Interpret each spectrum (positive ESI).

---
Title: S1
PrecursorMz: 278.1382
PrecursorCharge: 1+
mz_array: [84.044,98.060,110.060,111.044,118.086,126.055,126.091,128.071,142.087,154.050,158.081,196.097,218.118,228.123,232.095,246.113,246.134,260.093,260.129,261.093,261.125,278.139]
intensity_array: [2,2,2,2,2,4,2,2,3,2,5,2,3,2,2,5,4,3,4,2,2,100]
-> Composition C15H20NO4+; not identified further. Observed at 2.0 min.
Peak assignments: m/z 278.139 C15H20NO4+ (precursor) | m/z 260.129 C15H18NO3+ loss of H2O | m/z 246.113 C14H16NO3+ loss of CH4O | m/z 228.123 C11H18NO4+ loss of C4H2 | m/z 218.118 C13H16NO2+ loss of C2H4O2 | m/z 196.097 C10H14NO3+ loss of C5H6O | m/z 158.081 C7H12NO3+ | m/z 154.050 C7H8NO3+ | m/z 142.087 C7H12NO2+ | m/z 128.071 C6H10NO2+ | m/z 126.091 C7H12NO+ | m/z 126.055 C6H8NO2+ | m/z 118.086 C5H12NO2+ | m/z 111.044 C6H7O2+ | m/z 110.060 C6H8NO+ | m/z 98.060 C5H8NO+ | m/z 84.044 C4H6NO+

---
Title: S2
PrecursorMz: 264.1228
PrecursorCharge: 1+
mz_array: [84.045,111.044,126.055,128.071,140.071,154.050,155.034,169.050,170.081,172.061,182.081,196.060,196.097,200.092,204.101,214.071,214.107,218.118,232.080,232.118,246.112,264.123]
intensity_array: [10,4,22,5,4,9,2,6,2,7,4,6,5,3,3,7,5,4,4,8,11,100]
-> Composition C14H18NO4+; not identified further. Observed at 2.0 min.
Peak assignments: m/z 264.123 C14H18NO4+ (precursor) | m/z 246.112 C14H16NO3+ loss of H2O | m/z 218.118 C13H16NO2+ loss of CH2O2 | m/z 204.101 C12H14NO2+ loss of C2H4O2 | m/z 200.092 C9H14NO4+ loss of C5H4 | m/z 196.097 C10H14NO3+ loss of C4H4O | m/z 196.060 C9H10NO4+ loss of C5H8 | m/z 182.081 C9H12NO3+ loss of C5H6O | m/z 172.061 C7H10NO4+ loss of C7H8 | m/z 170.081 C8H12NO3+ loss of C6H6O | m/z 169.050 C8H9O4+ loss of C6H9N | m/z 155.034 C7H7O4+ | m/z 154.050 C7H8NO3+ | m/z 140.071 C7H10NO2+ | m/z 128.071 C6H10NO2+ | m/z 126.055 C6H8NO2+ | m/z 111.044 C6H7O2+ | m/z 84.045 C4H6NO+

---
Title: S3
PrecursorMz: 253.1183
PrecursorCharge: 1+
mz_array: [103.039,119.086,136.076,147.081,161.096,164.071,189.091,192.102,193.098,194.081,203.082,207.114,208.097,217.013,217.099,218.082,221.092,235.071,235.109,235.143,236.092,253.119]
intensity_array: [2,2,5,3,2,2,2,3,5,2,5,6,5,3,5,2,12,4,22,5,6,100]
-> Composition C12H17N2O4+; not identified further. Observed at 2.0 min.
Peak assignments: m/z 253.119 C12H17N2O4+ (precursor) | m/z 236.092 C12H14NO4+ loss of NH3 | m/z 235.109 C12H15N2O3+ loss of H2O | m/z 221.092 C11H13N2O3+ loss of CH4O | m/z 218.082 C12H12NO3+ loss of H2O + NH3 | m/z 208.097 C11H14NO3+ loss of CH3NO | m/z 203.082 C11H11N2O2+ loss of CH6O2 | m/z 194.081 C10H12NO3+ loss of C2H5NO | m/z 192.102 C11H14NO2+ loss of CH3NO2 | m/z 164.071 C9H10NO2+ loss of C3H7NO2 | m/z 161.096 C11H13O+ loss of CH4N2O3 | m/z 147.081 C10H11O+ | m/z 136.076 C8H10NO+ | m/z 119.086 C9H11+ | m/z 103.039 C4H7O3+

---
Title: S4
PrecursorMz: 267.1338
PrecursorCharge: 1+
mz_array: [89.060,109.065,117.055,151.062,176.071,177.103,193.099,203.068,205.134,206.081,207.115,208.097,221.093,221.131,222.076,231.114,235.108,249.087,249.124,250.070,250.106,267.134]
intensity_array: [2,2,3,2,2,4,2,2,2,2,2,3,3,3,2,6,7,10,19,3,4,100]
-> Composition C13H19N2O4+; not identified further. Observed at 2.0 min.
Peak assignments: m/z 267.134 C13H19N2O4+ (precursor) | m/z 249.124 C13H17N2O3+ loss of H2O | m/z 235.108 C12H15N2O3+ loss of CH4O | m/z 231.114 C13H15N2O2+ loss of 2 H2O | m/z 222.076 C11H12NO4+ loss of C2H7N | m/z 221.093 C11H13N2O3+ loss of C2H6O | m/z 208.097 C11H14NO3+ loss of C2H5NO | m/z 206.081 C11H12NO3+ loss of C2H7NO | m/z 205.134 C12H17N2O+ loss of CH2O3 | m/z 177.103 C10H13N2O+ loss of C3H6O3 | m/z 176.071 C10H10NO2+ loss of C3H9NO2 | m/z 117.055 C5H9O3+ | m/z 109.065 C7H9O+ | m/z 89.060 C4H9O2+

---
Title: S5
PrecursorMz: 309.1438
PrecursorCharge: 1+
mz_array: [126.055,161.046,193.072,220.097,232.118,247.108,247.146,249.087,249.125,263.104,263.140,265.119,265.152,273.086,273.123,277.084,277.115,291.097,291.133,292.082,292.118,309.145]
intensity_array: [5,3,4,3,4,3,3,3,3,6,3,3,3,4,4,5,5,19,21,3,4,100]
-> Composition C15H21N2O5+; not identified further. Observed at 2.0 min.
Peak assignments: m/z 309.145 C15H21N2O5+ (precursor) | m/z 292.118 C15H18NO5+ loss of NH3 | m/z 291.133 C15H19N2O4+ loss of H2O | m/z 273.123 C15H17N2O3+ loss of 2 H2O | m/z 265.119 C13H17N2O4+ loss of C2H4O | m/z 263.140 C14H19N2O3+ loss of CH2O2 | m/z 249.087 C12H13N2O4+ loss of C3H8O | m/z 247.108 C13H15N2O3+ loss of C2H6O2 | m/z 232.118 C10H18NO5+ loss of C5H3N | m/z 220.097 C12H14NO3+ loss of C3H7NO2 | m/z 126.055 C6H8NO2+

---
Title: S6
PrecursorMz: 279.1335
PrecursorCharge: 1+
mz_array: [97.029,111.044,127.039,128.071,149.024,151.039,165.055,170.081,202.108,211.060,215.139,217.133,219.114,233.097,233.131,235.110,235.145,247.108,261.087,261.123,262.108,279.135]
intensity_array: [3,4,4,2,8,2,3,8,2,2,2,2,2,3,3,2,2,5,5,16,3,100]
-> Composition C14H19N2O4+; not identified further. Observed at 2.1 min.
Peak assignments: m/z 279.135 C14H19N2O4+ (precursor) | m/z 262.108 C14H16NO4+ loss of NH3 | m/z 261.123 C14H17N2O3+ loss of H2O | m/z 247.108 C13H15N2O3+ loss of CH4O | m/z 235.145 C13H19N2O2+ loss of CO2 | m/z 217.133 C13H17N2O+ loss of CH2O3 | m/z 202.108 C9H16NO4+ loss of C5H3N | m/z 170.081 C8H12NO3+ | m/z 165.055 C9H9O3+ | m/z 151.039 C8H7O3+ | m/z 149.024 C8H5O3+ | m/z 128.071 C6H10NO2+ | m/z 127.039 C6H7O3+ | m/z 111.044 C6H7O2+ | m/z 97.029 C5H5O2+

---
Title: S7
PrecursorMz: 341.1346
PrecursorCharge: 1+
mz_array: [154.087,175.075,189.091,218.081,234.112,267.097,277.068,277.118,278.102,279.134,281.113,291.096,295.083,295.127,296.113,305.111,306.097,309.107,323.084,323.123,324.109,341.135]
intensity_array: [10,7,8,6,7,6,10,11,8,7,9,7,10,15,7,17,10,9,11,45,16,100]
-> Composition C15H21N2O7+; not identified further. Observed at 2.1 min.
Peak assignments: m/z 341.135 C15H21N2O7+ (precursor) | m/z 324.109 C15H18NO7+ loss of NH3 | m/z 323.123 C15H19N2O6+ loss of H2O | m/z 306.097 C15H16NO6+ loss of H2O + NH3 | m/z 296.113 C14H18NO6+ loss of CH3NO | m/z 281.113 C13H17N2O5+ loss of C2H4O2 | m/z 279.134 C14H19N2O4+ loss of CH2O3 | m/z 278.102 C14H16NO5+ loss of CH5NO2 | m/z 277.118 C14H17N2O4+ loss of CH2O2 + H2O | m/z 234.112 C13H16NO3+ | m/z 218.081 C12H12NO3+ | m/z 189.091 C12H13O2+ | m/z 175.075 C11H11O2+ | m/z 154.087 C8H12NO2+

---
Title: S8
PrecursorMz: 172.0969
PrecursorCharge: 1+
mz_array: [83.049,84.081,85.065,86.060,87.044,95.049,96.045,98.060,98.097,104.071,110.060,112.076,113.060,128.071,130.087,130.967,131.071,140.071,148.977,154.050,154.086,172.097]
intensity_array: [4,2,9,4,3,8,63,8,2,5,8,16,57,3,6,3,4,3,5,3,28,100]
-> Composition C8H14NO3+; not identified further. Observed at 2.1 min.
Peak assignments: m/z 172.097 C8H14NO3+ (precursor) | m/z 154.086 C8H12NO2+ loss of H2O | m/z 140.071 C7H10NO2+ loss of CH4O | m/z 131.071 C6H11O3+ loss of C2H3N | m/z 130.087 C6H12NO2+ loss of C2H2O | m/z 128.071 C6H10NO2+ loss of C2H4O | m/z 113.060 C6H9O2+ loss of C2H5NO | m/z 112.076 C6H10NO+ loss of C2H4O2 | m/z 110.060 C6H8NO+ loss of C2H6O2 | m/z 104.071 C4H10NO2+ loss of C4H4O | m/z 98.060 C5H8NO+ loss of C3H6O2 | m/z 96.045 C5H6NO+ loss of C3H8O2 | m/z 95.049 C6H7O+ loss of C2H7NO2 | m/z 87.044 C4H7O2+ loss of C4H7NO | m/z 86.060 C4H8NO+ loss of C4H6O2 | m/z 85.065 C5H9O+ loss of C3H5NO2 | m/z 83.049 C5H7O+ loss of C3H7NO2

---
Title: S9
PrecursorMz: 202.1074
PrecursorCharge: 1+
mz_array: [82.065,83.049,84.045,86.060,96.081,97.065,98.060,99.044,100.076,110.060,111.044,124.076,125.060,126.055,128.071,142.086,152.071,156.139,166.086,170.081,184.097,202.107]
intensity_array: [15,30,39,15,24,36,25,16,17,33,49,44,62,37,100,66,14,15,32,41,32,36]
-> Composition C9H16NO4+; not identified further. Possibly formed in the source. Observed at 2.2 min.
Peak assignments: m/z 202.107 C9H16NO4+ (precursor) | m/z 184.097 C9H14NO3+ loss of H2O | m/z 170.081 C8H12NO3+ loss of CH4O | m/z 166.086 C9H12NO2+ loss of 2 H2O | m/z 152.071 C8H10NO2+ loss of CH6O2 | m/z 142.086 C7H12NO2+ loss of C2H4O2 | m/z 128.071 C6H10NO2+ loss of C3H6O2 | m/z 126.055 C6H8NO2+ loss of C3H8O2 | m/z 125.060 C7H9O2+ loss of C2H7NO2 | m/z 124.076 C7H10NO+ loss of C2H6O3 | m/z 111.044 C6H7O2+ loss of C3H9NO2 | m/z 110.060 C6H8NO+ loss of C3H8O3 | m/z 100.076 C5H10NO+ | m/z 99.044 C5H7O2+ | m/z 98.060 C5H8NO+ | m/z 97.065 C6H9O+ | m/z 96.081 C6H10N+ | m/z 86.060 C4H8NO+ | m/z 84.045 C4H6NO+ | m/z 83.049 C5H7O+ | m/z 82.065 C5H8N+

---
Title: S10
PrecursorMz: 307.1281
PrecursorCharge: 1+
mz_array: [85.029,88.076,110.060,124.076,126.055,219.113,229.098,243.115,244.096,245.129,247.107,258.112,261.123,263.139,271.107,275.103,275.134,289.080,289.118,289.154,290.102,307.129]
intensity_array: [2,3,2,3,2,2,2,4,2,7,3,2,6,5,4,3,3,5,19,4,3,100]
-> Composition C15H19N2O5+; not identified further. Observed at 2.2 min.
Peak assignments: m/z 307.129 C15H19N2O5+ (precursor) | m/z 290.102 C15H16NO5+ loss of NH3 | m/z 289.118 C15H17N2O4+ loss of H2O | m/z 275.103 C14H15N2O4+ loss of CH4O | m/z 263.139 C14H19N2O3+ loss of CO2 | m/z 247.107 C13H15N2O3+ loss of C2H4O2 | m/z 245.129 C14H17N2O2+ loss of CH2O3 | m/z 244.096 C14H14NO3+ loss of CH5NO2 | m/z 229.098 C13H13N2O2+ loss of C2H6O3 | m/z 219.113 C12H15N2O2+ loss of C3H4O3 | m/z 126.055 C6H8NO2+ | m/z 124.076 C7H10NO+ | m/z 110.060 C6H8NO+ | m/z 88.076 C4H10NO+ | m/z 85.029 C4H5O2+

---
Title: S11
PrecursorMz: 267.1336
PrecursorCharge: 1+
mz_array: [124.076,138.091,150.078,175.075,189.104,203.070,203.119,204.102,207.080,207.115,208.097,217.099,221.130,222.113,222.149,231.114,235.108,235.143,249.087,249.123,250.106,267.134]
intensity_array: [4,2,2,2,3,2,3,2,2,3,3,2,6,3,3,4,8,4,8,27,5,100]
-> Composition C13H19N2O4+; not identified further. Observed at 2.4 min.
Peak assignments: m/z 267.134 C13H19N2O4+ (precursor) | m/z 249.123 C13H17N2O3+ loss of H2O | m/z 235.108 C12H15N2O3+ loss of CH4O | m/z 231.114 C13H15N2O2+ loss of 2 H2O | m/z 222.113 C12H16NO3+ loss of CH3NO | m/z 208.097 C11H14NO3+ loss of C2H5NO | m/z 204.102 C12H14NO2+ loss of CH5NO2 | m/z 203.070 C12H11O3+ loss of CH8N2O | m/z 175.075 C11H11O2+ loss of C2H8N2O2 | m/z 138.091 C8H12NO+ | m/z 124.076 C7H10NO+

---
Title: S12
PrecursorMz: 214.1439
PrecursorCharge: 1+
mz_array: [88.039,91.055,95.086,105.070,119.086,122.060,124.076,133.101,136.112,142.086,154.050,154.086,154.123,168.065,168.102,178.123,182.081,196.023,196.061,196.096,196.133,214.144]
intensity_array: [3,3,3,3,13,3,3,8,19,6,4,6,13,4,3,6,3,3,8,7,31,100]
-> Composition C11H20NO3+; not identified further. Observed at 2.4 min.
Peak assignments: m/z 214.144 C11H20NO3+ (precursor) | m/z 196.133 C11H18NO2+ loss of H2O | m/z 178.123 C11H16NO+ loss of 2 H2O | m/z 168.102 C9H14NO2+ loss of C2H6O | m/z 154.123 C9H16NO+ loss of C2H4O2 | m/z 154.086 C8H12NO2+ loss of C3H8O | m/z 142.086 C7H12NO2+ loss of C4H8O | m/z 136.112 C9H14N+ loss of C2H6O3 | m/z 133.101 C10H13+ loss of CH7NO3 | m/z 124.076 C7H10NO+ loss of C4H10O2 | m/z 119.086 C9H11+ loss of C2H9NO3 | m/z 105.070 C8H9+ | m/z 95.086 C7H11+ | m/z 91.055 C7H7+ | m/z 88.039 C3H6NO2+

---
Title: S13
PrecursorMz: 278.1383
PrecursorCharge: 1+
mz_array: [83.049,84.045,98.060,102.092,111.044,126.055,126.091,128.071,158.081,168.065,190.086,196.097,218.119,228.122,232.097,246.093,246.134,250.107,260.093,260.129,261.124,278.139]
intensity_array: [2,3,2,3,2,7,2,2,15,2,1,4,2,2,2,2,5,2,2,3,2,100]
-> Composition C15H20NO4+; not identified further. Observed at 2.4 min.
Peak assignments: m/z 278.139 C15H20NO4+ (precursor) | m/z 260.129 C15H18NO3+ loss of H2O | m/z 250.107 C13H16NO4+ loss of C2H4 | m/z 232.097 C13H14NO3+ loss of C2H6O | m/z 196.097 C10H14NO3+ loss of C5H6O | m/z 190.086 C11H12NO2+ loss of C4H8O2 | m/z 168.065 C8H10NO3+ | m/z 158.081 C7H12NO3+ | m/z 128.071 C6H10NO2+ | m/z 126.091 C7H12NO+ | m/z 126.055 C6H8NO2+ | m/z 111.044 C6H7O2+ | m/z 102.092 C5H12NO+ | m/z 98.060 C5H8NO+ | m/z 84.045 C4H6NO+ | m/z 83.049 C5H7O+

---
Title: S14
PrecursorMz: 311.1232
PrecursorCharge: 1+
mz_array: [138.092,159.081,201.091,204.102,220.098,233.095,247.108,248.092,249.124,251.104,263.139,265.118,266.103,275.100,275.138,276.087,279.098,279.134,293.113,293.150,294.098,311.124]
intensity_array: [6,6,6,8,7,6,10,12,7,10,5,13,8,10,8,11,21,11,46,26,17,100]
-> Composition C14H19N2O6+; not identified further. Observed at 2.4 min.
Peak assignments: m/z 311.124 C14H19N2O6+ (precursor) | m/z 294.098 C14H16NO6+ loss of NH3 | m/z 293.113 C14H17N2O5+ loss of H2O | m/z 279.098 C13H15N2O5+ loss of CH4O | m/z 276.087 C14H14NO5+ loss of H2O + NH3 | m/z 266.103 C13H16NO5+ loss of CH3NO | m/z 265.118 C13H17N2O4+ loss of CH2O2 | m/z 251.104 C12H15N2O4+ loss of C2H4O2 | m/z 249.124 C13H17N2O3+ loss of CH2O3 | m/z 248.092 C13H14NO4+ loss of CH5NO2 | m/z 247.108 C13H15N2O3+ loss of CH2O2 + H2O | m/z 220.098 C12H14NO3+ loss of C2H5NO3 | m/z 204.102 C12H14NO2+ | m/z 201.091 C13H13O2+ | m/z 159.081 C11H11O+ | m/z 138.092 C8H12NO+

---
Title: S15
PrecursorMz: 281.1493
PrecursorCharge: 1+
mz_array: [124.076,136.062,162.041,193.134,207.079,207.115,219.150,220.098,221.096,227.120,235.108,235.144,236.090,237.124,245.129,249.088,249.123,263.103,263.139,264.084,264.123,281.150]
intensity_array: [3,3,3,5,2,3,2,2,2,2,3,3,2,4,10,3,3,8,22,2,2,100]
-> Composition C14H21N2O4+; not identified further. Observed at 2.5 min.
Peak assignments: m/z 281.150 C14H21N2O4+ (precursor) | m/z 264.123 C14H18NO4+ loss of NH3 | m/z 263.139 C14H19N2O3+ loss of H2O | m/z 249.123 C13H17N2O3+ loss of CH4O | m/z 245.129 C14H17N2O2+ loss of 2 H2O | m/z 237.124 C12H17N2O3+ loss of C2H4O | m/z 235.144 C13H19N2O2+ loss of CH2O2 | m/z 235.108 C12H15N2O3+ loss of C2H6O | m/z 220.098 C12H14NO3+ loss of C2H7NO | m/z 219.150 C13H19N2O+ loss of CH2O3 | m/z 193.134 C11H17N2O+ loss of C3H4O3 | m/z 124.076 C7H10NO+

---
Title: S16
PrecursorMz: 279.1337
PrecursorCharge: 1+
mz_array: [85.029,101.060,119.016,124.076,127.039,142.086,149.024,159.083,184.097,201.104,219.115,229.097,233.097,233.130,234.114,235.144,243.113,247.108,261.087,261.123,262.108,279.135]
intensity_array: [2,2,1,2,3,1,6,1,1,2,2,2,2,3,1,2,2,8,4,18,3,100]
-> Composition C14H19N2O4+; not identified further. Observed at 2.5 min.
Peak assignments: m/z 279.135 C14H19N2O4+ (precursor) | m/z 262.108 C14H16NO4+ loss of NH3 | m/z 261.123 C14H17N2O3+ loss of H2O | m/z 247.108 C13H15N2O3+ loss of CH4O | m/z 243.113 C14H15N2O2+ loss of 2 H2O | m/z 235.144 C13H19N2O2+ loss of CO2 | m/z 229.097 C13H13N2O2+ loss of CH6O2 | m/z 184.097 C9H14NO3+ loss of C5H5NO | m/z 149.024 C8H5O3+ | m/z 142.086 C7H12NO2+ | m/z 127.039 C6H7O3+ | m/z 124.076 C7H10NO+ | m/z 101.060 C5H9O2+ | m/z 85.029 C4H5O2+

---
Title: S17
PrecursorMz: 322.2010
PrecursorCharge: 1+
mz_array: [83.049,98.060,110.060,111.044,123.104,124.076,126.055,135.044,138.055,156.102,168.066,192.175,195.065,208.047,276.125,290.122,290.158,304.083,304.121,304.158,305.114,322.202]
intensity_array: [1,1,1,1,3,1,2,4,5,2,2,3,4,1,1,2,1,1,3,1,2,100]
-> Composition C18H28NO4+; not identified further. Observed at 2.5 min.
Peak assignments: m/z 322.202 C18H28NO4+ (precursor) | m/z 195.065 C10H11O4+ | m/z 192.175 C13H22N+ | m/z 168.066 C8H10NO3+ | m/z 156.102 C8H14NO2+ | m/z 138.055 C7H8NO2+ | m/z 135.044 C8H7O2+ | m/z 126.055 C6H8NO2+ | m/z 124.076 C7H10NO+ | m/z 111.044 C6H7O2+ | m/z 110.060 C6H8NO+ | m/z 98.060 C5H8NO+ | m/z 83.049 C5H7O+

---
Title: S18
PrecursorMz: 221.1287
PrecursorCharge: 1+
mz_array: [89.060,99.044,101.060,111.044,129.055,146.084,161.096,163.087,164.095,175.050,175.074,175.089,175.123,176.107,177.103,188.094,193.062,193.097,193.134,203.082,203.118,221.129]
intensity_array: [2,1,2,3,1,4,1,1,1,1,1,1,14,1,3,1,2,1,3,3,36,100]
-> Composition C12H17N2O2+; not identified further. Observed at 2.5 min.
Peak assignments: m/z 221.129 C12H17N2O2+ (precursor) | m/z 203.118 C12H15N2O+ loss of H2O | m/z 193.134 C11H17N2O+ loss of CO | m/z 177.103 C10H13N2O+ loss of C2H4O | m/z 175.123 C11H15N2+ loss of CH2O2 | m/z 146.084 C9H10N2+• | m/z 111.044 C6H7O2+ | m/z 101.060 C5H9O2+

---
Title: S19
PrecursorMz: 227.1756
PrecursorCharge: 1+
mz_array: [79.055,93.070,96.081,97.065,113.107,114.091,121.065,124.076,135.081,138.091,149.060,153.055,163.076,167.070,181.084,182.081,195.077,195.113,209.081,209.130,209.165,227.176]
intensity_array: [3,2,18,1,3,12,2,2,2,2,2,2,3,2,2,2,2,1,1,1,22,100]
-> Composition C12H23N2O2+; not identified further. Observed at 2.5 min.
Peak assignments: m/z 227.176 C12H23N2O2+ (precursor) | m/z 209.165 C12H21N2O+ loss of H2O | m/z 138.091 C8H12NO+ loss of C4H11NO | m/z 135.081 C9H11O+ loss of C3H12N2O | m/z 124.076 C7H10NO+ | m/z 121.065 C8H9O+ | m/z 114.091 C6H12NO+ | m/z 113.107 C6H13N2+ | m/z 97.065 C6H9O+ | m/z 96.081 C6H10N+ | m/z 93.070 C7H9+ | m/z 79.055 C6H7+

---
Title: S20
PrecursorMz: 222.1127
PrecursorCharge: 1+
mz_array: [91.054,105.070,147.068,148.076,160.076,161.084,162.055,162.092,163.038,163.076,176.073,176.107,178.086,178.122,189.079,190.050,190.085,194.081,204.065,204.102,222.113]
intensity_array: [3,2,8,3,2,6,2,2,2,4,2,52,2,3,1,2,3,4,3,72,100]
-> Composition C12H16NO3+; not identified further. Observed at 2.6 min.
Peak assignments: m/z 222.113 C12H16NO3+ (precursor) | m/z 204.102 C12H14NO2+ loss of H2O | m/z 194.081 C10H12NO3+ loss of C2H4 | m/z 178.122 C11H16NO+ loss of CO2 | m/z 176.107 C11H14NO+ loss of CH2O2 | m/z 163.076 C10H11O2+ loss of C2H5NO | m/z 147.068 C9H9NO+• | m/z 91.054 C7H7+

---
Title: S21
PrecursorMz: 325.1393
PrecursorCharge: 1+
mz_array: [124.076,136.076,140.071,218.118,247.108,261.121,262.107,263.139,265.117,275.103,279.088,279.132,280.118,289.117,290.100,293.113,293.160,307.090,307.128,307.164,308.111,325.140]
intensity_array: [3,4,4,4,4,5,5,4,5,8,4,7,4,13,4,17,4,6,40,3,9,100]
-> Composition C15H21N2O6+; not identified further. Observed at 2.7 min.
Peak assignments: m/z 325.140 C15H21N2O6+ (precursor) | m/z 307.128 C15H19N2O5+ loss of H2O | m/z 293.113 C14H17N2O5+ loss of CH4O | m/z 280.118 C14H18NO5+ loss of CH3NO | m/z 275.103 C14H15N2O4+ loss of CH6O2 | m/z 263.139 C14H19N2O3+ loss of CH2O3 | m/z 262.107 C14H16NO4+ loss of CH5NO2 | m/z 247.108 C13H15N2O3+ loss of C2H6O3 | m/z 218.118 C13H16NO2+ | m/z 140.071 C7H10NO2+ | m/z 136.076 C8H10NO+ | m/z 124.076 C7H10NO+

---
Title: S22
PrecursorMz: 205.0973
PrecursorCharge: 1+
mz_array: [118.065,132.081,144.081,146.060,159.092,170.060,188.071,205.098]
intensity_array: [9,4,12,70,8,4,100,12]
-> [M+H]+, C11H12N2O2, NC(Cc1c[nH]c2ccccc12)C(=O)O, Tryptophan [level 2] The isomer O=C(O)CNCc1c[nH]c2ccccc12 fits about as well. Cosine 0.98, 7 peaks. Observed at 2.7 min.
Peak assignments: m/z 205.098 C11H13N2O2+ (precursor) | m/z 188.071 C11H10NO2+ loss of NH3 | m/z 170.060 C11H8NO+ loss of H2O + NH3 | m/z 159.092 C10H11N2+ loss of CH2O2 | m/z 146.060 C9H8NO+ loss of C2H5NO | m/z 144.081 C10H10N+ loss of CH3NO2 | m/z 132.081 C9H10N+ loss of C2H3NO2 | m/z 118.065 C8H8N+ loss of C3H5NO2

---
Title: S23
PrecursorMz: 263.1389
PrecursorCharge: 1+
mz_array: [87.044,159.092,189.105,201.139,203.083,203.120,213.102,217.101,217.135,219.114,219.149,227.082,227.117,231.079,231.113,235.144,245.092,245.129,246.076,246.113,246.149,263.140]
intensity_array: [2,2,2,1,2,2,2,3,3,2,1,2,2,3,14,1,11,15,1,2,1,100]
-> Composition C14H19N2O3+; not identified further. Possibly formed in the source. Observed at 2.7 min.
Peak assignments: m/z 263.140 C14H19N2O3+ (precursor) | m/z 246.113 C14H16NO3+ loss of NH3 | m/z 245.129 C14H17N2O2+ loss of H2O | m/z 235.144 C13H19N2O2+ loss of CO | m/z 231.113 C13H15N2O2+ loss of CH4O | m/z 227.117 C14H15N2O+ loss of 2 H2O | m/z 219.149 C13H19N2O+ loss of CO2 | m/z 213.102 C13H13N2O+ loss of CH6O2 | m/z 201.139 C13H17N2+ loss of CH2O3 | m/z 159.092 C10H11N2+ | m/z 87.044 C4H7O2+

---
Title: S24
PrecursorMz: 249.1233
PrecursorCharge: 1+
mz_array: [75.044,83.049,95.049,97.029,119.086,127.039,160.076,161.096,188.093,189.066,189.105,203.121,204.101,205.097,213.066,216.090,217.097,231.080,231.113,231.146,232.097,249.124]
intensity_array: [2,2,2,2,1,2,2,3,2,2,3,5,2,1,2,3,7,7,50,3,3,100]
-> Composition C13H17N2O3+; not identified further. Observed at 2.8 min.
Peak assignments: m/z 249.124 C13H17N2O3+ (precursor) | m/z 232.097 C13H14NO3+ loss of NH3 | m/z 231.113 C13H15N2O2+ loss of H2O | m/z 217.097 C12H13N2O2+ loss of CH4O | m/z 204.101 C12H14NO2+ loss of CH3NO | m/z 189.066 C10H9N2O2+ loss of C3H8O | m/z 161.096 C11H13O+ loss of C2H4N2O2 | m/z 127.039 C6H7O3+

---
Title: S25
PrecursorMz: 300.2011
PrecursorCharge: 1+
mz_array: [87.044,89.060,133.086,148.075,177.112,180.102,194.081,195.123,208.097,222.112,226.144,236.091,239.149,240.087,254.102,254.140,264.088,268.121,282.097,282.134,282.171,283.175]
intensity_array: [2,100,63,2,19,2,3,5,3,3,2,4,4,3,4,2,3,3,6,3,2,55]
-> [M+NH4]+ of C12H26O7: Hexaethylene glycol, OCCOCCOCCOCCOCCOCCO. Observed at 2.8 min.
Possible structures for C12H26O7 [M+NH4]+ (probability): Hexaethylene glycol, OCCOCCOCCOCCOCCOCCO 0.93 | other 0.07
Peak assignments: m/z 283.175 C12H27O7+ loss of NH3 | m/z 195.123 C8H19O5+ | m/z 133.086 C6H13O3+ | m/z 89.060 C4H9O2+

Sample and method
Source given for the study: environmental samples
Mass spectrometer: Q-Exactive
Preparation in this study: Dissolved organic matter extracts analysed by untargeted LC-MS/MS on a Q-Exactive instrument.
Method: Q-Exactive LC-MS/MS
Material: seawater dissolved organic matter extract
Data set: DOM Scripps Pier - 02162016
Keywords: dissolved organic matter, metabolomics, non-targted LC-MS/MS
